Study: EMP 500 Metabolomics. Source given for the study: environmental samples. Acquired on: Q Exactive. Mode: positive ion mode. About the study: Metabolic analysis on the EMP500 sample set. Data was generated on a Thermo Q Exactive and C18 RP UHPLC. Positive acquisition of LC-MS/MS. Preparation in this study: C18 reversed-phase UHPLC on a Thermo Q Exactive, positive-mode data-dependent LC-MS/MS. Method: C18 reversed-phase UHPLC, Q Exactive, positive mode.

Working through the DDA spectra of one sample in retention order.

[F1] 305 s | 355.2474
57.0703 (65, C4H9+), 67.0545 (49, C5H7+), 69.0701 (99, C5H9+), 81.0700 (89, C6H9+), 83.0856 (79, C6H11+), 95.0854 (88, C7H11+), 97.1012 (79, C7H13+), 109.1012 (56, C8H13+), 119.0854 (85, C9H11+), 133.1011 (100, C10H13+), 147.1167 (61, C11H15+), 165.0910 (58, C10H13O2+), 245.2261 (80, C18H29+), 291.2311 (47, C19H31O2+ (loss of CH2O2 + H2O))
-> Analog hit: Nephromopsic acid | CCCCCCCCCCCCCC1OC(=O)C(C)C1C(=O)O | [M+H]+ | delta +27.9949 | +CO. 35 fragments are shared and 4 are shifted. Likely C20H34O5, observed as [M+H]+. The scaffold is a hypothesis.

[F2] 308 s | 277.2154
67.0545 (26, C5H7+), 71.0857 (37, C5H11+), 79.0544 (40, C6H7+), 81.0700 (51, C6H9+), 93.0698 (76, C7H9+), 95.0854 (41, C7H11+), 99.0804 (26, C6H11O+), 105.0699 (20, C8H9+), 107.0855 (59, C8H11+), 121.1011 (56, C9H13+), 135.1167 (80, C10H15+), 149.1325 (25, C11H17+), 179.1429 (47, C12H19O+ (loss of C6H10O)), 277.2157 (100, C18H29O2+ precursor)
-> Ion formula C18H29O2+; adduct and structure open. Confidence 1.00.

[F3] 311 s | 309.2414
67.0545 (30, C5H7+), 69.0702 (24, C5H9+), 79.0543 (20, C6H7+), 81.0336 (18, C5H5O+), 81.0700 (32, C6H9+), 93.0698 (33, C7H9+), 95.0490 (26, C6H7O+), 107.0854 (28, C8H11+), 125.0960 (20, C8H13O+), 133.1011 (20, C10H13+), 147.1168 (18, C11H15+), 151.1117 (47, C10H15O+), 161.1324 (20, C12H17+), 277.2156 (100, C18H29O2+ (loss of CH4O))
-> Ion formula C19H33O3+; adduct and structure open. Class: Fatty Acyls. Confidence 1.00.

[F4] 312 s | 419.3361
57.0703 (52, C4H9+), 67.0545 (37, C5H7+), 69.0702 (25, C5H9+), 71.0859 (22, C5H11+), 81.0700 (58, C6H9+), 83.0856 (26, C6H11+), 93.0699 (31, C7H9+), 95.0855 (56, C7H11+), 107.0855 (34, C8H11+), 109.1011 (31, C8H13+), 121.1012 (43, C9H13+), 135.1169 (42, C10H15+), 347.2943 (100, C23H39O2+ (loss of H8O4)), 365.3049 (82, C23H41O3+ (loss of 3 H2O))
-> Ion C23H47O6+, likely [M+H]+ of C23H46O6; structure open. Class: Fatty Acyls. Confidence 0.95.
Chance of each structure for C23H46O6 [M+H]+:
9,10,12,13-tetrahydroxytricosanoic acid, CCCCCCCCCCC(O)C(O)CC(O)C(O)CCCCCCCC(=O)O: 11%
CCCCCCCC(O)C(O)CCC(O)C(O)CCCCCCCCCC(=O)O (in silico): 7%
other: 82%

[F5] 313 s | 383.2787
57.0703 (71, C4H9+), 67.0546 (84, C5H7+), 69.0702 (99, C5H9+), 81.0700 (100, C6H9+), 83.0856 (75, C6H11+), 95.0854 (99, C7H11+), 97.1012 (59, C7H13+), 109.1011 (91, C8H13+), 119.0855 (62, C9H11+), 121.1012 (64, C9H13+), 133.1011 (72, C10H13+), 147.1165 (55, C11H15+), 245.2260 (70, C18H29+), 291.2318 (62, C19H31O2+ (loss of C3H8O3))
-> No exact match. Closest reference: Neodihydroprotolichesterinic acid, CC1C(=O)OC(CCCCCCCCCC(C)(C)C)C1C(=O)O ([M+H]+ 327.2530), shifted by +56.0262 (+C3H4O). (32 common, 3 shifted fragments) Formula C22H38O5, [M+H]+. Treat the relationship as a lead only.

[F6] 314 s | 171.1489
55.0546 (4, C4H7+), 72.0446 (49, C3H6NO+ (loss of C6H13N)), 83.0855 (16, C6H11+ (loss of C3H8N2O)), 89.0709 (74, C3H9N2O+ (loss of C6H10)), 100.1121 (21, C6H14N+ (loss of C3H5NO)), 130.0610 (43), 147.9445 (3), 171.1492 (100, C9H19N2O+ precursor)
-> Ion C9H19N2O+, likely [M+H]+ of C9H18N2O; structure open. Confidence 0.93.

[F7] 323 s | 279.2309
57.0702 (40, C4H9+), 67.0545 (64, C5H7+), 69.0702 (91, C5H9+), 81.0700 (100, C6H9+), 83.0856 (50, C6H11+), 93.0699 (57, C7H9+), 95.0855 (84, C7H11+), 107.0855 (50, C8H11+), 109.1012 (43, C8H13+), 121.1010 (57, C9H13+), 135.1167 (54, C10H15+), 149.0231 (82), 153.1273 (79, C10H17O+), 279.2318 (89, C18H31O2+ precursor)
-> Ion formula C18H31O2+; adduct and structure open. Class: Fatty Acyls. Confidence 1.00.

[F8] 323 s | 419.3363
57.0703 (56, C4H9+), 67.0546 (40, C5H7+), 69.0701 (23, C5H9+), 71.0858 (23, C5H11+), 81.0700 (58, C6H9+), 93.0699 (36, C7H9+), 95.0855 (61, C7H11+), 107.0856 (32, C8H11+), 109.1011 (32, C8H13+), 121.1012 (43, C9H13+), 127.1116 (26, C8H15O+), 135.1167 (37, C10H15+), 347.2946 (100, C23H39O2+ (loss of H8O4)), 365.3047 (83, C23H41O3+ (loss of 3 H2O))
-> Ion C23H47O6+, likely [M+H]+ of C23H46O6; structure open. Class: Fatty Acyls. Confidence 0.95.
Chance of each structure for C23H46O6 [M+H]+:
9,10,12,13-tetrahydroxytricosanoic acid, CCCCCCCCCCC(O)C(O)CC(O)C(O)CCCCCCCC(=O)O: 11%
CCCCCCCC(O)C(O)CCC(O)C(O)CCCCCCCCCC(=O)O (in silico): 7%
other: 82%

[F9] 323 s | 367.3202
57.0704 (46, C4H9+), 67.0545 (53, C5H7+), 69.0702 (29, C5H9+), 80.9479 (34), 81.0700 (97, C6H9+), 83.0855 (25, C6H11+), 85.0649 (19, C5H9O+), 93.0700 (25, C7H9+), 95.0855 (100, C7H11+), 107.0855 (21, C8H11+), 109.1012 (46, C8H13+), 121.1012 (29, C9H13+), 135.1166 (23, C10H15+), 349.3093 (66, C23H41O2+ (loss of H2O))
-> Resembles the [M+H]+ spectrum of FA 22:1 (m/z 339.3258); the precursor differs by +CO. (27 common, 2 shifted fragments) Likely C23H42O3, observed as [M+H]+. The formula is firmer than the structure.

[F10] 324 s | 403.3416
57.0703 (61, C4H9+), 67.0545 (50, C5H7+), 69.0702 (29, C5H9+), 81.0701 (88, C6H9+), 83.0855 (24, C6H11+), 93.0698 (29, C7H9+), 95.0854 (100, C7H11+), 107.0854 (28, C8H11+), 109.1012 (54, C8H13+), 121.1011 (38, C9H13+), 123.1168 (24, C9H15+), 135.1169 (34, C10H15+), 331.2991 (34, C23H39O+ (loss of H8O4)), 349.3099 (74, C23H41O2+ (loss of 3 H2O))
-> Ion C23H47O5+, likely [M+H]+ of C23H46O5; structure open. Class: Fatty Acyls. Confidence 0.96.

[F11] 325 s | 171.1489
55.0547 (4, C4H7+), 59.0607 (7, C2H7N2+), 72.0446 (53, C3H6NO+ (loss of C6H13N)), 83.0856 (13, C6H11+ (loss of C3H8N2O)), 89.0709 (91, C3H9N2O+ (loss of C6H10)), 100.1120 (35, C6H14N+ (loss of C3H5NO)), 130.0611 (79), 171.1491 (100, C9H19N2O+ precursor)
-> Ion C9H19N2O+, likely [M+H]+ of C9H18N2O; structure open. Confidence 0.92.

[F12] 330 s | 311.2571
67.0546 (62, C5H7+), 69.0701 (33, C5H9+), 71.0858 (70, C5H11+), 81.0700 (98, C6H9+), 83.0856 (32, C6H11+), 95.0855 (87, C7H11+), 97.1013 (33, C7H13+), 99.0805 (59, C6H11O+), 107.0854 (28, C8H11+), 109.1012 (55, C8H13+), 123.1164 (35, C9H15+), 135.1167 (39, C10H15+), 147.1169 (54, C11H15+), 279.2311 (100, C18H31O2+ (loss of CH4O))
-> Ion formula C19H35O3+; adduct and structure open. Class: Fatty Acyls. Confidence 1.00.

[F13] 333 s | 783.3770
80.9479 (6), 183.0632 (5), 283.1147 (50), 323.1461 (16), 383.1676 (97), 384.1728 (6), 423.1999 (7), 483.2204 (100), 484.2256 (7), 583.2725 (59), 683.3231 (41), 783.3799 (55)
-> Unassigned.

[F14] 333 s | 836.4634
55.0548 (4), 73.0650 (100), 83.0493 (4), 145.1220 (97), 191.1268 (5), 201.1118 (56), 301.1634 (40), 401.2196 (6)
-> Not annotated.

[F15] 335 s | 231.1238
80.0492 (1, C5H6N+), 82.0653 (2, C5H8N+), 83.0606 (2, C4H7N2+), 107.0602 (3, C6H7N2+), 124.0870 (1, C6H10N3+), 125.0710 (2, C6H9N2O+), 135.0160 (2), 148.0866 (15, C8H10N3+ (loss of C4H5NO)), 149.0713 (14, C8H9N2O+ (loss of C4H6N2)), 149.0916 (2), 150.0657 (7, C7H8N3O+ (loss of C5H7N)), 189.1139 (18, C10H13N4+ (loss of C2H2O)), 190.0970 (15, C10H12N3O+ (loss of C2H3N)), 231.1235 (100, C12H15N4O+ precursor)
-> Ion formula C12H15N4O+; adduct and structure open. Confidence 1.00.

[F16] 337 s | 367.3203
57.0703 (45, C4H9+), 67.0546 (54, C5H7+), 69.0702 (28, C5H9+), 80.9479 (27), 81.0700 (77, C6H9+), 83.0856 (30, C6H11+), 93.0698 (28, C7H9+), 95.0855 (100, C7H11+), 107.0858 (23, C8H11+), 109.1011 (41, C8H13+), 121.1010 (38, C9H13+), 135.1169 (23, C10H15+), 331.2999 (23, C23H39O+ (loss of 2 H2O)), 349.3106 (64, C23H41O2+ (loss of H2O))
-> Level 3: related to FA 22:1, with +CO (+27.9949 Da). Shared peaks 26, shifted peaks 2. Likely C23H42O3, observed as [M+H]+. The formula is firmer than the structure.

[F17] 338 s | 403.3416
57.0703 (59, C4H9+), 67.0546 (35, C5H7+), 69.0701 (27, C5H9+), 81.0700 (95, C6H9+), 83.0857 (28, C6H11+), 93.0700 (26, C7H9+), 95.0854 (100, C7H11+), 109.1013 (46, C8H13+), 121.1012 (38, C9H13+), 123.1168 (23, C9H15+), 127.1119 (26, C8H15O+), 135.1165 (24, C10H15+), 331.2998 (28, C23H39O+ (loss of H8O4)), 349.3102 (76, C23H41O2+ (loss of 3 H2O))
-> Ion C23H47O5+, likely [M+H]+ of C23H46O5; structure open. Class: Fatty Acyls. Confidence 0.96.

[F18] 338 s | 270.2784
57.0704 (16, C4H9+), 69.0700 (1, C5H9+), 71.0858 (12, C5H11+), 80.9480 (4), 82.9450 (1), 85.1014 (6, C6H13+), 158.1544 (1, C9H20NO+), 270.2789 (100, C17H36NO+ precursor)
-> Ion formula C17H36NO+; adduct and structure open. Confidence 1.00.

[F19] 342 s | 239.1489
73.0286 (14, C3H5O2+), 80.9477 (21), 82.9450 (6), 87.0441 (4, C4H7O2+), 89.0597 (100, C4H9O2+ (piece *CCOCCO)), 90.9767 (4), 133.0860 (34, C6H13O3+ (piece *CCOCCOCCO)), 195.1227 (11, C8H19O5+ (loss of C2H4O)), 239.1509 (6, C10H23O6+ precursor)
-> Best structure, with high confidence: pentaethylene glycol, OCCOCCOCCOCCOCCO (C10H22O6, [M+H]+). Class: Organooxygen compounds. Confidence 0.91.
Chance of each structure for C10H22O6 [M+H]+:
pentaethylene glycol, OCCOCCOCCOCCOCCO: 91%
other: 9%

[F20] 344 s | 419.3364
57.0703 (49, C4H9+), 67.0545 (33, C5H7+), 81.0700 (68, C6H9+), 83.0857 (20, C6H11+), 93.0698 (32, C7H9+), 95.0856 (58, C7H11+), 107.0855 (24, C8H11+), 109.1012 (38, C8H13+), 121.1011 (38, C9H13+), 135.1169 (44, C10H15+), 149.1329 (20, C11H17+), 329.2830 (21, C23H37O+ (loss of H10O5)), 347.2939 (100, C23H39O2+ (loss of H8O4)), 365.3047 (70, C23H41O3+ (loss of 3 H2O))
-> Ion C23H47O6+, likely [M+H]+ of C23H46O6; structure open. Class: Fatty Acyls. Confidence 0.95.
Chance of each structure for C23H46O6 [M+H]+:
9,10,12,13-tetrahydroxytricosanoic acid, CCCCCCCCCCC(O)C(O)CC(O)C(O)CCCCCCCC(=O)O: 11%
CCCCCCCC(O)C(O)CCC(O)C(O)CCCCCCCCCC(=O)O (in silico): 7%
other: 82%

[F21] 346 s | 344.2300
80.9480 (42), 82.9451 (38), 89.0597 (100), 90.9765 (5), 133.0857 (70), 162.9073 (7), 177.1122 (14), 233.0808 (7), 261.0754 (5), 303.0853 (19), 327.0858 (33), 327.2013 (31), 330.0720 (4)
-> Not annotated.

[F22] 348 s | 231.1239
82.0651 (4, C5H8N+), 83.0604 (4, C4H7N2+), 90.9764 (1), 107.0604 (8, C6H7N2+), 125.0702 (1, C6H9N2O+), 148.0867 (15, C8H10N3+ (loss of C4H5NO)), 149.0710 (15, C8H9N2O+ (loss of C4H6N2)), 150.0661 (8, C7H8N3O+ (loss of C5H7N)), 162.9977 (2), 172.0870 (1, C10H10N3+ (loss of C2H5NO)), 184.8887 (3), 189.1140 (14, C10H13N4+ (loss of C2H2O)), 190.0971 (14, C10H12N3O+ (loss of C2H3N)), 231.1236 (100, C12H15N4O+ precursor)
-> Ion formula C12H15N4O+; adduct and structure open. Confidence 0.99.

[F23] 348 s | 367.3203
57.0703 (46, C4H9+), 67.0546 (42, C5H7+), 69.0701 (27, C5H9+), 80.9479 (42), 81.0700 (85, C6H9+), 83.0855 (20, C6H11+), 95.0855 (100, C7H11+), 97.1013 (20, C7H13+), 107.0855 (24, C8H11+), 109.1011 (37, C8H13+), 121.1012 (30, C9H13+), 135.1167 (20, C10H15+), 331.2992 (22, C23H39O+ (loss of 2 H2O)), 349.3094 (67, C23H41O2+ (loss of H2O))
-> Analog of FA 22:1; mass difference +27.9949, +CO. (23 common, 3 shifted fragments) Likely C23H42O3, observed as [M+H]+. The formula is firmer than the structure.

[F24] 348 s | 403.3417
57.0703 (57, C4H9+), 67.0545 (41, C5H7+), 80.9482 (26), 81.0699 (78, C6H9+), 83.0859 (31, C6H11+), 93.0701 (25, C7H9+), 95.0855 (100, C7H11+), 109.1011 (34, C8H13+), 121.1010 (41, C9H13+), 123.1171 (24, C9H15+), 127.1116 (36, C8H15O+), 135.1171 (31, C10H15+), 331.3009 (26, C23H39O+ (loss of H8O4)), 349.3094 (83, C23H41O2+ (loss of 3 H2O))
-> Ion C23H47O5+, likely [M+H]+ of C23H46O5; structure open. Class: Fatty Acyls. Confidence 0.96.

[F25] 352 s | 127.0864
59.0608 (82, C2H7N2+ (loss of C4H4O)), 68.0498 (22, C4H6N+ (loss of C2H5NO)), 69.0338 (26, C4H5O+ (loss of C2H6N2)), 82.0652 (12, C5H8N+ (loss of CH3NO)), 84.0444 (11, C4H6NO+ (loss of C2H5N)), 85.0397 (79, C3H5N2O+ (loss of C3H6)), 85.0471 (12), 85.0760 (48, C4H9N2+ (loss of C2H2O)), 86.0600 (19, C4H8NO+ (loss of C2H3N)), 86.0964 (11), 99.0914 (18, C5H11N2+ (loss of CO)), 109.0284 (10), 110.0602 (14, C6H8NO+ (loss of NH3)), 127.0865 (100, C6H11N2O+ precursor)
-> Ion formula C6H11N2O+; adduct and structure open. Confidence 1.00.

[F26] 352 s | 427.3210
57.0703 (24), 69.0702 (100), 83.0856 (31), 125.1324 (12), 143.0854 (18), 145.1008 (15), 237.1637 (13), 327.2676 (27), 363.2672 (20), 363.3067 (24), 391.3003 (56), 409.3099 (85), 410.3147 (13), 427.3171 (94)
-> No annotation.

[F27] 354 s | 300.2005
89.0597 (100, C4H9O2+ (piece *CCOCCO)), 133.0859 (58, C6H13O3+ (piece *CCOCCOCCO)), 177.1120 (16), 184.8881 (5), 283.1747 (48, C12H27O7+ (loss of NH3))
-> Best structure, with high confidence: Hexaethylene glycol, OCCOCCOCCOCCOCCOCCO (C12H26O7, [M+NH4]+). Class: Organooxygen compounds. Confidence 0.94.
Chance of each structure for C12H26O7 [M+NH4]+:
Hexaethylene glycol, OCCOCCOCCOCCOCCOCCO: 94%
other: 6%

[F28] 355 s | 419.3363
57.0703 (59, C4H9+), 67.0547 (38, C5H7+), 69.0704 (29, C5H9+), 71.0861 (27, C5H11+), 80.9481 (28), 81.0700 (62, C6H9+), 82.9453 (43), 93.0699 (36, C7H9+), 95.0856 (58, C7H11+), 109.1017 (30, C8H13+), 121.1012 (49, C9H13+), 135.1168 (50, C10H15+), 347.2946 (100, C23H39O2+ (loss of H8O4)), 365.3053 (88, C23H41O3+ (loss of 3 H2O))
-> Ion C23H47O6+, likely [M+H]+ of C23H46O6; structure open. Class: Fatty Acyls. Confidence 0.92.
Chance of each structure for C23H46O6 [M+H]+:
9,10,12,13-tetrahydroxytricosanoic acid, CCCCCCCCCCC(O)C(O)CC(O)C(O)CCCCCCCC(=O)O: 11%
CCCCCCCC(O)C(O)CCC(O)C(O)CCCCCCCCCC(=O)O (in silico): 7%
other: 82%

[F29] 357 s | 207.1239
73.0650 (6, C4H9O+), 80.9479 (21), 83.0605 (17, C4H7N2+), 115.9640 (22), 124.0867 (25, C6H10N3+ (loss of C4H5NO)), 133.9745 (9), 148.0867 (27, C8H10N3+ (loss of C2H5NO)), 149.0710 (11, C8H9N2O+ (loss of C2H6N2)), 165.1134 (100, C8H13N4+ (loss of C2H2O)), 166.0975 (37, C8H12N3O+ (loss of C2H3N)), 190.0970 (9, C10H12N3O+ (loss of NH3)), 207.1244 (37, C10H15N4O+ precursor)
-> Ion formula C10H15N4O+; adduct and structure open. Confidence 0.95.

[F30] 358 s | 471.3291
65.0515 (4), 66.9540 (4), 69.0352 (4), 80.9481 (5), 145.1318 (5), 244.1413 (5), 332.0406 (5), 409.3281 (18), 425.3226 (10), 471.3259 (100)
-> No annotation.

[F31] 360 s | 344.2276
80.9481 (14), 82.9454 (14), 89.0596 (100, C4H9O2+ (piece *CCOCCO)), 133.0857 (56, C6H13O3+ (piece *CCOCCOCCO)), 177.1129 (17, C8H17O4+ (piece *CCOCCOCCOCCO)), 302.0747 (4), 327.2002 (29, C14H31O8+ (loss of NH3))
-> Best structure, with high confidence: heptaethylene glycol, OCCOCCOCCOCCOCCOCCOCCO (C14H30O8, [M+NH4]+). Class: Organooxygen compounds. Confidence 0.93.
Chance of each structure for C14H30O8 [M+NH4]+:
heptaethylene glycol, OCCOCCOCCOCCOCCOCCOCCO: 93%
other: 7%

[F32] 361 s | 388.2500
80.9480 (11), 89.0596 (100), 133.0858 (74), 177.1121 (26), 235.9315 (4), 267.3001 (5), 325.2556 (5), 371.2269 (19, C20H35O4S+ (loss of NH3))
-> Level 4: C20H38NO4S+.

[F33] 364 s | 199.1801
74.0967 (100, C4H12N+), 80.9477 (5), 98.0599 (5, C5H8NO+), 100.0757 (35, C5H10NO+ (loss of C6H13N)), 111.0916 (5, C6H11N2+ (loss of C5H12O)), 139.0865 (8), 141.1378 (4, C8H17N2+ (loss of C3H6O)), 158.1541 (41, C9H20NO+ (loss of C2H3N)), 170.1774 (12), 199.1804 (37, C11H23N2O+ precursor)
-> Ion formula C11H23N2O+; adduct and structure open. Confidence 0.98.
